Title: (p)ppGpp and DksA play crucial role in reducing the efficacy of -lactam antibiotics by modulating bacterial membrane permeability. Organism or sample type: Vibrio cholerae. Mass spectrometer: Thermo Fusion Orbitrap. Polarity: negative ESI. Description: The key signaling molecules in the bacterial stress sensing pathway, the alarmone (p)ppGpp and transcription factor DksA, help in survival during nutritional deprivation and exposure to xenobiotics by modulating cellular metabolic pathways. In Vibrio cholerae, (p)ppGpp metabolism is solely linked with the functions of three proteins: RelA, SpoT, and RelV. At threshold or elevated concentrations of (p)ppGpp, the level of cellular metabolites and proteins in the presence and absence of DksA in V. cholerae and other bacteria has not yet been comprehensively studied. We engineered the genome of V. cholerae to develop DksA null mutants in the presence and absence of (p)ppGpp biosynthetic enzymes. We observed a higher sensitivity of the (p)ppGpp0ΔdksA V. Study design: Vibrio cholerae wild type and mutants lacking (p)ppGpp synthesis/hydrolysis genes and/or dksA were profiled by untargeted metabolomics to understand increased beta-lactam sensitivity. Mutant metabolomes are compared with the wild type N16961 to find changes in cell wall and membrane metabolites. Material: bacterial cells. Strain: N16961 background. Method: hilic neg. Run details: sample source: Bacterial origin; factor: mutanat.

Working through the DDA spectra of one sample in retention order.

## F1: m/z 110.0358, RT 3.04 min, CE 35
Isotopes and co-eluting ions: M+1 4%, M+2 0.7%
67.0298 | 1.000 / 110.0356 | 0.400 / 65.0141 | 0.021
C4H4N3O-; most likely C4H5N3O as [M-H]-. No structure assigned.
Possible structures for C4H5N3O [M-H]- (probability): Cytosine, N=c1ccnc(O)[nH]1: 0.15; Isocytosine, Nc1nc(=O)cc[nH]1: 0.08; not listed: 0.77

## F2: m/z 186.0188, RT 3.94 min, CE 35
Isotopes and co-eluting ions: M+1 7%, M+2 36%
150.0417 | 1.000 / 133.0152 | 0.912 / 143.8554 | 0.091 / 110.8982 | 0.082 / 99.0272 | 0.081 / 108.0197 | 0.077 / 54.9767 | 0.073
Peaks explained: 150.0417 C5H4N5O-, 108.0197 C4H2N3O-. Ion formula C5H5ClN5O-; adduct and structure open.
Possible structures for C5H5N5O [M+Cl]- (probability): guanine, Nc1nc(O)c2[nH]cnc2n1: 0.35; not listed: 0.65

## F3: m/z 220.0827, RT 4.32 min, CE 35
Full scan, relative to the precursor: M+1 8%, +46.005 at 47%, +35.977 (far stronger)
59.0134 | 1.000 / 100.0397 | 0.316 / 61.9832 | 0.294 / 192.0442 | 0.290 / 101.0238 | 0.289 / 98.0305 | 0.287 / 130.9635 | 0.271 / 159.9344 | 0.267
Assigned ions: 101.0238 C4H5O3-, 100.0397 C4H6NO2-, 59.0134 C2H3O2-. C8H14NO6-; most likely C8H15NO6 as [M-H]-. No structure assigned. Class: Organooxygen compounds.
Possible structures for C8H15NO6 [M-H]- (probability): N-Acetyl-D-Mannosamine, CC(=O)NC(C=O)C(O)C(O)C(O)CO: 0.30; N-acetylglucosamine, CC(=O)NC1C(O)OC(CO)C(O)C1O: 0.10; C=C(O)NC1C(O)OC(CO)C(O)C1O: 0.05; CC(=O)NC(C(O)C=O)C(O)C(O)CO: 0.05; not listed: 0.50

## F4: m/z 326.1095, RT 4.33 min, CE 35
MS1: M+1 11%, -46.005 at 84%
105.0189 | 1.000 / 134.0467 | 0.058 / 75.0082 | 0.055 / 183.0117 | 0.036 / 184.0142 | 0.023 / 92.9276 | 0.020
Ion formula C11H20NO10-; adduct and structure open. Another ion of the same compound would help confirm this.

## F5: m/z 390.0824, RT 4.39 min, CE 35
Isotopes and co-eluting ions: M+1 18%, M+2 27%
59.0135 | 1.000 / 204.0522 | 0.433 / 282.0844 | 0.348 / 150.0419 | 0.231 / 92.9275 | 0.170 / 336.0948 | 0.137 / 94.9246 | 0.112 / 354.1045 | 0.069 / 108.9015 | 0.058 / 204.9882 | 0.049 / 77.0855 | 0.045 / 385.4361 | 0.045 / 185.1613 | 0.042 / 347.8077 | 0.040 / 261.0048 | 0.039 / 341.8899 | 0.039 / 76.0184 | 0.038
C13H17ClN5O7-; most likely C13H17N5O7 as [M+Cl]-. No structure assigned. Class: Purine nucleosides. Another ion of the same compound would help confirm this.

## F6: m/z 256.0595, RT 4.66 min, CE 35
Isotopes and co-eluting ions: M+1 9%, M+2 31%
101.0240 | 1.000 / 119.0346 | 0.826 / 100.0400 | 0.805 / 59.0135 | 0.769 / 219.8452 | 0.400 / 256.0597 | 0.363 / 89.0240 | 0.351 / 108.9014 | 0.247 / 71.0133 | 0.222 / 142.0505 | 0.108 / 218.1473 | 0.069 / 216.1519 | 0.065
C8H15ClNO6-; most likely C8H15NO6 as [M+Cl]-. No structure assigned. Class: Organooxygen compounds.
Possible structures for C8H15NO6 [M+Cl]- (probability): N-acetylglucosamine, CC(=O)NC1C(O)OC(CO)C(O)C1O: 0.30; N-Acetyl-D-Mannosamine, CC(=O)NC(C=O)C(O)C(O)C(O)CO: 0.09; not listed: 0.61

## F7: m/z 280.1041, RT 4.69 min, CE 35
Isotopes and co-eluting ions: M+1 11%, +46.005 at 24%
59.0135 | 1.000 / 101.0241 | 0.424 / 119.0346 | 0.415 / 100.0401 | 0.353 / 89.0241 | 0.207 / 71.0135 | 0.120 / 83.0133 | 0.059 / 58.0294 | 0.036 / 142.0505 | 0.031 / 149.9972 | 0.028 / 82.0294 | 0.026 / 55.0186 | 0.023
Fragments: 119.0346 C4H7O4-, 101.0241 C4H5O3-, 59.0135 C2H3O2-. Ion formula C10H18NO8-; adduct and structure open.

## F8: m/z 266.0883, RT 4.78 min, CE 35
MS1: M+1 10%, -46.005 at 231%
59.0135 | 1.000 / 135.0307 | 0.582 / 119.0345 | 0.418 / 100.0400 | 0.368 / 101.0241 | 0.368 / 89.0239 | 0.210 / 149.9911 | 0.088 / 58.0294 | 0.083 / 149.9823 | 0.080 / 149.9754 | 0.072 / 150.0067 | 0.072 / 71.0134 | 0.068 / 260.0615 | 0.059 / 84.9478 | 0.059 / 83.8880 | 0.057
Peaks explained: 119.0345 C4H7O4-, 101.0241 C4H5O3-, 100.0400 C4H6NO2-, 89.0239 C3H5O3-, 59.0135 C2H3O2-, 58.0294 C2H4NO-. Ion formula C9H16NO8-; adduct and structure open. Class: Organooxygen compounds.

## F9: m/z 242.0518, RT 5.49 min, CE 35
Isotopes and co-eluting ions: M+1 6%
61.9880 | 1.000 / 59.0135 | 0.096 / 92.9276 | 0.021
Ion formula C6H12NO9-; adduct and structure open.

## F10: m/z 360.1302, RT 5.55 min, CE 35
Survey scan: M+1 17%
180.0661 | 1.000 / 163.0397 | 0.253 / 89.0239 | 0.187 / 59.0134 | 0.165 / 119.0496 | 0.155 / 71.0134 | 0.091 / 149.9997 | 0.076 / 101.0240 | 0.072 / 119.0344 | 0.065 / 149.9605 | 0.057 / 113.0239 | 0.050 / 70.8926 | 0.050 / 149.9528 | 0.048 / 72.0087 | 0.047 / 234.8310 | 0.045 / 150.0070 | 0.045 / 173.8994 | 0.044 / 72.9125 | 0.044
Assigned ions: 180.0661 C9H10NO3-, 163.0397 C9H7O3-, 89.0239 C3H5O3-, 59.0134 C2H3O2-. The ion is best explained as C15H22NO9-.

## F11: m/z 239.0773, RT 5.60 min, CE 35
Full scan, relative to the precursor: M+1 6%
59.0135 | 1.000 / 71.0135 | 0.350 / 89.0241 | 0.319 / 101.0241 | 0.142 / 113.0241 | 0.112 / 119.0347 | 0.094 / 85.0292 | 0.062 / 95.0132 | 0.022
Peaks explained: 101.0241 C4H5O3-, 89.0241 C3H5O3-, 71.0135 C3H3O2-, 59.0135 C2H3O2-. Ion formula C8H15O8-; adduct and structure open.

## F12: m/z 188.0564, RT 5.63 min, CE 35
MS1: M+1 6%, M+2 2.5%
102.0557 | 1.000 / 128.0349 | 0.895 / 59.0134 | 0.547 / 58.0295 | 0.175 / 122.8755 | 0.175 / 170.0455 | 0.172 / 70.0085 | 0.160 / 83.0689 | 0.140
Neutral losses: H2O (water) to 170.0455, C2H4O2 (acetic acid) to 128.0349, C5H7NO3 (pyroglutamic acid) to 59.0134. Marker ions: 59.0134 acetate or sugar cross-ring ion. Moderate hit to N-acetyl-dl-glutamic acid, CC(=O)NC(CCC(=O)O)C(=O)O; C7H11NO5 as [M-H]-. The formula is firmer than the structure. Class: Carboxylic acids and derivatives.
